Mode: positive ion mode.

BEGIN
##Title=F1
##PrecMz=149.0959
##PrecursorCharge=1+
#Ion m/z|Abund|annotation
149.0961|999|precursor
93.0699|289|C7H9+ (C3H4O lost)
121.1014|201|C9H13+ (CO lost)
105.0698|90|C8H9+ (C2H4O lost)
91.0544|77|C7H7+ (C3H6O lost)
107.0852|76|C8H11+ (C2H2O lost)
79.0544|75|C6H7+ (C4H6O lost)
130.9662|71|
103.0538|35|C8H7+ (C2H6O lost)
121.0285|28|
89.9399|26|
121.0652|24|C8H9O+ (C2H4 lost)
107.9503|22|
126.0548|22|
55.0181|20|C3H3O+ (C7H10 lost)
119.1607|20|
137.8954|19|
67.0546|17|C5H7+ (C5H6O lost)
END
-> Ion formula C10H13O+; adduct and structure open. RT = 4.8 min

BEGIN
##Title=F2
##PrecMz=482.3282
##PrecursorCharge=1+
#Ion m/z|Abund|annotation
75.0265|999|C3H7S+
446.3087|349|C27H44NO2S+ (2 H2O lost)
428.2984|298|C27H42NOS+ (3 H2O lost)
92.0527|297|C3H10NS+
393.2769|215|
337.2531|181|C24H33O+
174.0948|178|C8H16NOS+
411.2907|165|
159.1173|140|C12H15+
213.1631|129|C16H21+
429.3031|127|
147.1168|108|C11H15+
95.0857|89|C7H11+
107.0856|88|C8H11+
157.1015|87|C12H13+
251.1806|84|
93.0698|82|C7H9+
121.1013|79|C9H13+
211.1482|76|C16H19+
209.1325|76|C16H17+
185.1325|72|C14H17+
171.1171|71|C13H15+
133.1011|71|C10H13+
227.1789|68|C17H23+
161.1328|42|C12H17+
145.1011|42|C11H13+
355.2649|40|
225.1642|40|
END
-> C27H48NO4S+; most likely C27H47NO4S as [M+H]+. No structure assigned. RT = 4.6 min.
Candidates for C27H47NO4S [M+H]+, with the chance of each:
  45% CSCCNC(=O)CCC(C)C1CCC2C3C(O)CC4CC(O)CCC4(C)C3CC(O)C12C
  14% CSCCNC(=O)CCC(C)C1CCC2C3C(O)C(O)C4CC(O)CCC4(C)C3CCC12C
  3% CSCCNC(=O)CCC(C)C1C(O)CC2C3C(O)CC4CC(O)CCC4(C)C3CCC21C (in silico)
  38% something else

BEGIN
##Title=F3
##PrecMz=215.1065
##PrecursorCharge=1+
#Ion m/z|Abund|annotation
105.0699|999|C8H9+
137.0597|649|C8H9O2+ (C6H6 lost)
215.1068|198|precursor
106.0732|36|
91.0543|33|
123.0440|27|
109.0648|26|
END
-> Ion formula C14H15O2+; adduct and structure open. Likely class: Stilbenes. RT = 4.6 min

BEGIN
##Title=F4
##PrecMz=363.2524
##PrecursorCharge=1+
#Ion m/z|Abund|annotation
327.2318|999|C22H31O2+ (2 H2O lost)
345.2430|658|C22H33O3+ (H2O lost)
159.1167|500|C12H15+
253.1951|482|C19H25+
165.0911|464|C10H13O2+
271.2054|320|C19H27O+ (C3H8O3 lost)
363.2518|276|precursor
133.1012|267|C10H13+
309.2210|263|C22H29O+ (3 H2O lost)
145.1014|238|C11H13+
281.2264|225|C21H29+ (CH6O4 lost)
105.0699|217|C8H9+
173.1323|198|C13H17+
161.1328|195|C12H17+
81.0702|184|C6H9+
345.2057|129|
299.2373|110|C21H31O+ (CH2O2 + H2O lost)
131.0859|99|C10H11+
328.2351|93|
199.1474|89|C15H19+
109.1008|80|C8H13+
95.0856|77|C7H11+
121.1012|77|C9H13+
157.1008|75|C12H13+
93.0701|73|C7H9+
205.1218|70|C13H17O2+
107.0849|70|C8H11+
251.1794|68|C19H23+
END
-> C22H35O4+; most likely C22H34O4 as [M+H]+. No structure assigned. Likely class: Steroids and steroid derivatives. RT = 4.7 min.
Candidates, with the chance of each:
  12% Dinorhyocholic acid, CC(C(=O)O)C1CCC2C3C(O)C(O)C4CC(O)CCC4(C)C3CCC12C as [M+H-H2O]+
  9% CC1C(=O)OC2CC3C4CCC5CC(O)C(O)CC5(C)C4CCC3(C)C21 as [M+H]+
  8% CC(C(=O)O)C1CCC2C3CCC4CC(O)CCC4(C)C3C(=O)CC12C as [M+H]+
  7% Dinoravicholic acid, CC(C(=O)O)C1C(O)CC2C3C(O)CC4CC(O)CCC4(C)C3CCC21C as [M+H-H2O]+
  64% something else

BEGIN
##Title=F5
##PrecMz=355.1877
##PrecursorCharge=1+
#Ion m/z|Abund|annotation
337.1772|999|C20H26NaO3+ (H2O lost)
355.1879|952|precursor
159.1169|132|C12H15+
338.1807|112|
161.1323|82|C12H17+
270.0755|76|
298.0709|73|
81.0701|68|C6H9+
133.1012|68|C10H13+
147.1170|67|C11H15+
213.1644|66|C16H21+
145.1011|66|C11H13+
57.0704|57|C4H9+
269.1905|57|C19H25O+ (CH3NaO3 lost)
173.1328|56|C13H17+
185.1327|53|C14H17+
95.0860|52|C7H11+
119.0854|51|C9H11+
105.0697|51|C8H9+
199.1482|47|C15H19+
107.0854|47|C8H11+
227.1790|44|C17H23+
93.0699|42|C7H9+
337.2515|40|
299.0742|40|
135.1167|40|C10H15+
131.0854|38|
109.1011|38|
END
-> C20H28NaO4+; most likely C20H28O4 as [M+Na]+. No structure assigned. RT = 4.6 min

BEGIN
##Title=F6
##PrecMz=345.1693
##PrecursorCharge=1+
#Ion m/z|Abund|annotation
217.0861|999|C13H13O3+
345.1696|419|precursor
299.1638|133|C19H23O3+ (CH2O2 lost)
177.0549|86|C10H9O3+
253.1583|77|C18H21O+ (C2H4O4 lost)
243.1023|74|C15H15O3+
218.0893|70|
229.0867|66|C14H13O3+
157.1010|60|C12H13+
281.1533|36|
313.1084|30|
107.0856|28|
END
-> Ion formula C20H25O5+; adduct and structure open. Likely class: Prenol lipids. RT = 4.6 min

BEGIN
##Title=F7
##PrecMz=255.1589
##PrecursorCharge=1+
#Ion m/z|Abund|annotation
195.1378|999|C12H19O2+ (C2H4O2 lost)
109.1012|193|C8H13+
139.0753|133|C8H11O2+
149.1324|131|C11H17+
151.1480|125|C11H19+
167.1432|99|C11H19O+ (C3H4O3 lost)
57.0703|83|C4H9+
196.1414|80|
137.0961|78|C9H13O+
255.1586|71|precursor
95.0855|59|C7H11+
193.1588|48|C13H21O+ (CH2O3 lost)
191.1426|47|C13H19O+ (CH2O2 + H2O lost)
135.0806|44|C9H11O+
125.0960|44|C8H13O+
111.0804|34|
107.0855|34|
153.0909|33|
151.1117|24|
123.1167|21|
83.0856|21|
END
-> Ion formula C14H23O4+; adduct and structure open. RT = 4.8 min

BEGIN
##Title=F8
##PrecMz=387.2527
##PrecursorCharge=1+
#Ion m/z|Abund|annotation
369.2425|999|C24H33O3+ (H2O lost)
387.2523|218|precursor
351.2319|132|C24H31O2+ (2 H2O lost)
175.1117|132|C12H15O+
173.0964|132|C12H13O+
370.2452|118|
81.0700|78|C6H9+
95.0855|74|C7H11+
121.0648|50|C8H9O+
187.1119|49|C13H15O+
145.1013|48|C11H13+
333.2211|48|C24H29O+ (3 H2O lost)
227.1426|45|C16H19O+
93.0702|31|C7H9+
201.1271|31|C14H17O+
149.0962|31|C10H13O+
135.1170|29|C10H15+
119.0856|28|C9H11+
181.1221|28|C11H17O2+
121.1011|28|C9H13+
147.1168|28|C11H15+
107.0856|27|C8H11+
83.0490|26|
171.1174|24|
213.1274|23|C15H17O+
105.0699|23|C8H9+
215.1434|22|
177.1280|22|C12H17O+
END
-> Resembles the [M+H-2H2O]+ spectrum of Muricholic acid (CC(CCC(=O)O)C1CCC2C3C(O)C(O)C4CC(O)CCC4(C)C3CCC12C, m/z 373.2737); the precursor differs by +O -H2. 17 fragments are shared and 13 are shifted. That gives C24H35O4+. The formula is firmer than the structure. RT = 4.8 min

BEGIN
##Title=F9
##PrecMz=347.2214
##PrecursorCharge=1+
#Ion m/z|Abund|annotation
347.2216|999|precursor
311.2014|149|C21H27O2+ (2 H2O lost)
145.1013|148|C11H13+
85.0651|122|C5H9O+
283.2057|102|C20H27O+ (CH2O2 + H2O lost)
95.0856|63|C7H11+
329.1748|51|
121.1016|46|C9H13+
105.0699|45|C8H9+
171.1166|41|C13H15+
147.1170|40|C11H15+
119.0860|38|C9H11+
191.1083|36|
299.1993|36|C20H27O2+ (CH4O2 lost)
293.1927|35|
109.1014|35|C8H13+
133.1018|33|C10H13+
126.0547|32|
107.0854|32|C8H11+
170.9031|31|
329.2137|29|
296.1218|28|
END
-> Ion formula C21H31O4+; adduct and structure open. Likely class: Steroids and steroid derivatives. RT = 4.9 min.
Candidates, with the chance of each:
  30% Tetrahydrocortisone, CC12CCC(O)CC1CCC1C2C(=O)CC2(C)C1CCC2(O)C(=O)CO as [M+H-H2O]+
  12% CC(=O)C1CCC2C3CCC4=CC(=O)C(O)(O)CC4(C)C3CCC12C as [M+H]+
  11% CC(=O)C1CCC2C3=CC(=O)C4CC(O)C(O)CC4(C)C3CCC12C as [M+H]+
  6% CC(=O)C1CCC2C3CCC45OC4OC(=O)CCC5(C)C3CCC12C as [M+H]+
  3% CC(=O)C1CCC2C3CCC4CC(O)C(=O)C(=O)C4(C)C3CCC12C as [M+H]+
  38% something else

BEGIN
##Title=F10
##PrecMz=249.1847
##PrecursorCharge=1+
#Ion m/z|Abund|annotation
135.1169|999|C10H15+
249.1846|549|precursor
107.0856|529|C8H11+
93.0700|403|C7H9+
95.0856|396|C7H11+
121.1010|322|C9H13+
189.1632|305|C14H21+ (C2H4O2 lost)
133.1011|237|C10H13+
119.0858|218|C9H11+
109.1012|212|C8H13+
81.0702|210|C6H9+
69.0701|161|C5H9+
85.0648|89|C5H9O+
193.1223|87|C12H17O2+ (C4H8 lost)
231.1738|80|C16H23O+ (H2O lost)
153.0908|67|C9H13O2+ (C7H12 lost)
149.1330|67|C11H17+
147.1170|66|C11H15+
127.0754|64|C7H11O2+
149.0961|59|C10H13O+
175.1119|55|C12H15O+ (C4H10O lost)
179.1071|54|C11H15O2+ (C5H10 lost)
123.1173|50|C9H15+
165.0913|48|C10H13O2+ (C6H12 lost)
84.9596|47|
79.0542|46|C6H7+
105.0696|46|C8H9+
109.0646|45|C7H9O+
END
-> Ion formula C16H25O2+; adduct and structure open. RT = 4.8 min

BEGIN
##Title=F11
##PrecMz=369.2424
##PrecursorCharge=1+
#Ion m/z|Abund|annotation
369.2424|999|precursor
175.1116|209|C12H15O+
351.2314|131|C24H31O2+ (H2O lost)
95.0854|120|C7H11+
173.0960|108|C12H13O+
81.0700|106|C6H9+
121.0646|100|C8H9O+
315.1959|79|C20H27O3+ (C4H6 lost)
187.1115|78|C13H15O+
181.1223|75|C11H17O2+
157.1010|68|C12H13+
159.1165|68|C12H15+
161.0961|65|C11H13O+
327.1961|63|C21H27O3+ (C3H6 lost)
135.1169|40|C10H15+
121.1010|39|C9H13+
201.1270|39|C14H17O+
145.1012|37|C11H13+
147.1170|35|C11H15+
105.0700|33|C8H9+
133.1012|31|C10H13+
143.0856|29|C11H11+
67.0545|29|C5H7+
119.0859|28|C9H11+
185.1320|27|C14H17+
227.1440|26|C16H19O+
83.0491|26|C5H7O+
107.0853|25|C8H11+
END
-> Ion formula C24H33O3+; adduct and structure open. Likely class: Steroids and steroid derivatives. RT = 4.8 min

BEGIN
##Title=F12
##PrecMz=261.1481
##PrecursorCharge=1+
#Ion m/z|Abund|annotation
215.1431|999|C15H19O+ (CH2O2 lost)
243.1379|978|C16H19O2+ (H2O lost)
163.0753|446|C10H11O2+ (C6H10O lost)
135.0801|405|C9H11O+
201.1272|381|C14H17O+ (C2H4O2 lost)
187.1110|298|C13H15O+ (C3H6O2 lost)
99.0443|223|C5H7O2+
216.1471|162|
261.1493|104|precursor
173.0968|92|C12H13O+ (C4H8O2 lost)
55.0549|66|C4H7+
149.0972|65|
147.0805|63|C10H11O+
237.9081|59|
244.1413|58|
159.0813|56|C11H11O+
81.0705|56|C6H9+
174.1046|56|
225.1285|55|
67.0547|54|C5H7+
93.0701|53|C7H9+
199.1127|52|C14H15O+ (C2H6O2 lost)
161.1335|51|
121.1017|51|C9H13+
187.1493|45|
170.1918|45|
200.1190|45|
90.9772|45|
END
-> Ion formula C16H21O3+; adduct and structure open. RT = 4.8 min

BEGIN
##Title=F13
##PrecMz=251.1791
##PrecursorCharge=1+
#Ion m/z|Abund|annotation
251.1794|999|precursor
195.1167|907|C15H15+ (C4H8 lost)
223.1476|122|C17H19+ (C2H4 lost)
236.1558|100|C18H20+•
181.1009|86|C14H13+ (C5H10 lost)
196.1200|78|
209.1322|75|C16H17+ (C3H6 lost)
221.1325|25|
210.1394|22|
END
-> Ion formula C19H23+; adduct and structure open. RT = 4.6 min

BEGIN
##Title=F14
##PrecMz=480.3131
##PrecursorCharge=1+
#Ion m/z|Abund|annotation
480.3139|999|precursor
75.0265|756|C3H7S+
307.2415|674|
335.2366|565|C24H31O+
325.2524|519|C23H33O+
95.0856|457|C7H11+
353.2486|334|C24H33O2+
147.1167|327|C11H15+
81.0701|318|C6H9+
109.1011|307|C8H13+
159.1169|293|C12H15+
157.1014|273|C12H13+
107.0857|258|C8H11+
211.1481|258|C16H19+
197.1327|240|C15H17+
317.2246|215|
145.1013|208|C11H13+
135.1169|203|C10H15+
241.1590|203|C17H21O+
209.1320|195|C16H17+
121.1010|189|C9H13+
462.3051|188|C27H44NO3S+ (H2O lost)
251.1800|186|C19H23+
269.1895|179|C19H25O+
199.1480|177|C15H19+
213.1638|175|C16H21+
133.1013|159|C10H13+
93.0699|157|C7H9+
END
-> Ion formula C27H46NO4S+; adduct and structure open. RT = 4.7 min

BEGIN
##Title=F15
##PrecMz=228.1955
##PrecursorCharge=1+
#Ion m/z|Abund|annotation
95.0855|999|C7H11+
109.1011|724|C8H13+
175.1479|594|C13H19+ (2 H2O + NH3 lost)
81.0699|469|C6H9+
67.0545|450|C5H7+
83.0855|445|C6H11+
97.1017|354|C7H13+
133.1018|312|C10H13+ (C3H13NO2 lost)
119.0859|312|C9H11+
55.0549|226|C4H7+
69.0705|209|C5H9+
193.1594|129|C13H21O+ (H2O + NH3 lost)
147.0810|107|
123.1173|102|C9H15+
93.0701|98|C7H9+
105.0699|70|C8H9+
147.1178|70|
71.0496|70|C4H7O+
137.0958|59|
107.0855|55|C8H11+
85.0654|54|C5H9O+
133.8500|51|
96.9050|50|
128.1570|50|
END
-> Ion formula C13H26NO2+; adduct and structure open. RT = 4.7 min

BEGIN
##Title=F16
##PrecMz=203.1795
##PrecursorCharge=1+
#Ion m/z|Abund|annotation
203.1794|999|precursor
95.0854|251|C7H11+
147.1169|241|C11H15+ (C4H8 lost)
133.1014|151|C10H13+ (C5H10 lost)
121.1010|97|C9H13+ (C6H10 lost)
109.1012|95|C8H13+ (C7H10 lost)
119.0853|78|C9H11+ (C6H12 lost)
81.0701|58|C6H9+
107.0853|56|C8H11+ (C7H12 lost)
161.1322|51|C12H17+ (C3H6 lost)
END
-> Ion formula C15H23+; adduct and structure open. RT = 4.8 min

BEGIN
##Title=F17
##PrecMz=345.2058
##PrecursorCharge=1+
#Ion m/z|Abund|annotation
345.2063|999|precursor
203.1069|738|C13H15O2+
165.0911|316|C10H13O2+
313.1072|233|
109.1011|231|C8H13+
135.1165|189|C10H15+
81.0700|187|C6H9+
95.0856|123|C7H11+
189.0909|122|C12H13O2+
121.1014|118|C9H13+
107.0857|117|C8H11+
327.1949|110|C21H27O3+ (H2O lost)
133.1015|100|C10H13+
147.1168|92|C11H15+
217.1226|85|C14H17O2+
149.0965|83|C10H13O+
93.0699|81|C7H9+
123.1166|76|C9H15+
105.0701|74|C8H9+
137.0600|65|C8H9O2+
306.2627|62|
145.8531|61|
149.1322|59|C11H17+
171.1176|55|C13H15+
145.1009|55|C11H13+
121.0285|55|C7H5O2+
151.1116|55|C10H15O+
183.1187|53|
END
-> Ion formula C21H29O4+; adduct and structure open. RT = 4.7 min

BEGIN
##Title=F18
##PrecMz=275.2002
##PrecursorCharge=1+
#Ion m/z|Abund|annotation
275.1985|999|precursor
95.0857|506|C7H11+
133.0643|231|C9H9O+
119.0857|222|C9H11+
149.0959|221|C10H13O+
121.1011|205|C9H13+
145.1008|166|C11H13+
173.1322|152|C13H17+
203.1067|146|C13H15O2+ (C5H12 lost)
81.0699|136|C6H9+
107.0853|135|C8H11+
259.1728|134|
91.0545|124|C7H7+
257.1536|120|
107.0492|113|C7H7O+
147.1173|112|C11H15+
121.0650|110|C8H9O+
161.1321|110|C12H17+
220.9138|107|
257.1172|106|
105.0699|103|C8H9+
133.0834|101|
215.1774|98|
70.8976|79|
END
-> Ion formula C18H27O2+; adduct and structure open. RT = 4.8 min

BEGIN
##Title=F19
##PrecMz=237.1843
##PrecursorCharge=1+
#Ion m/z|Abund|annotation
95.0856|999|C7H11+
109.1010|676|C8H13+
237.1847|451|precursor
121.1011|351|C9H13+
219.1740|268|C15H23O+ (H2O lost)
81.0701|171|C6H9+
181.0862|165|
177.1634|149|C13H21+ (C2H4O2 lost)
123.1171|129|C9H15+
135.0804|125|C9H11O+
137.1328|97|C10H17+
83.0855|95|C6H11+
93.0698|89|C7H9+
135.1165|84|C10H15+
107.0855|82|C8H11+
180.1262|82|
175.9930|77|
210.1055|74|
49.9995|72|
90.9455|71|
105.0699|66|C8H9+
80.0913|62|
57.0701|56|C4H9+
69.0702|55|C5H9+
END
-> Ion formula C15H25O2+; adduct and structure open. RT = 4.7 min.
Candidates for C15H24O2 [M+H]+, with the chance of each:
  8% farnesoic acid, CC(C)=CCCC(C)=CCCC(C)=CC(=O)O
  5% Sanghuanglin, C=C1CCCC(C)(C)C1CCC(C)=CC(=O)O
  87% something else

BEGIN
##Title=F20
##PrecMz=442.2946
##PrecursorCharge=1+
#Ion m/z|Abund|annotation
442.2952|999|precursor
72.0810|516|C4H10N+
91.0542|383|C7H7+
350.2330|163|C20H32NO4+ (C7H8 lost)
97.1013|68|C7H13+
159.1168|20|
59.0496|20|
143.1063|19|
121.1010|15|
107.0858|15|
145.1016|12|
109.1012|11|
69.0705|11|
300.1958|11|
173.1324|10|
END
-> Tentative composition C27H40NO4+. RT = 4.6 min.
Candidates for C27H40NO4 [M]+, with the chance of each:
  12% CC(C)(CC(C)(C)c1ccc(OCCOCC[N+](C)(C)Cc2ccccc2)cc1)C(=O)O (in silico)
  88% something else

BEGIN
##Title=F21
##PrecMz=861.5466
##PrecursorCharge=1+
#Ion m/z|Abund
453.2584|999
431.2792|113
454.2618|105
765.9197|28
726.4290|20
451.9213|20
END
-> Unknown. RT = 4.7 min

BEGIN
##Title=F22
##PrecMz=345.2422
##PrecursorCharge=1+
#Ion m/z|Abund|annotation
327.2315|999|C22H31O2+ (H2O lost)
253.1949|799|
159.1171|768|C12H15+
135.1167|752|C10H15+
345.2422|697|precursor
121.1011|644|C9H13+
107.0856|613|C8H11+
81.0700|592|C6H9+
95.0854|589|C7H11+
133.1014|495|C10H13+
271.2053|458|
105.0698|457|C8H9+
161.1324|413|C12H17+
147.1167|403|C11H15+
149.1328|391|C11H17+
109.1012|369|C8H13+
309.2220|306|C22H29O+ (2 H2O lost)
93.0700|294|C7H9+
157.1009|293|C12H13+
131.0855|287|C10H11+
173.1325|254|C13H17+
281.2259|253|C21H29+ (CH2O2 + H2O lost)
199.1481|250|
299.2360|250|
145.1011|243|C11H13+
67.0546|197|C5H7+
119.0853|188|C9H11+
313.1075|184|
END
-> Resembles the [M+H-H2O]+ spectrum of Deoxycholic acid (CC(CCC(=O)O)C1CCC2C3CCC4CC(O)CCC4(C)C3CC(O)C12C, m/z 375.2894); the precursor differs by -C2H6. (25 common, 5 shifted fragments) Ion formula C22H33O3+. Treat the relationship as a lead only. RT = 4.7 min

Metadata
Sample origin: Rattus norvegicus
Instrument: Q Exactive
Preparation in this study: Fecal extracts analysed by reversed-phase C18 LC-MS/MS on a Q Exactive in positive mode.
Run details: treatment: control diet; setting: normal light-dark cycle; material: feces
Data set: ONR Primary - Rat - fecal
Keywords: ONR, Stool, metabolomics, sleep, GNPS
MassIVE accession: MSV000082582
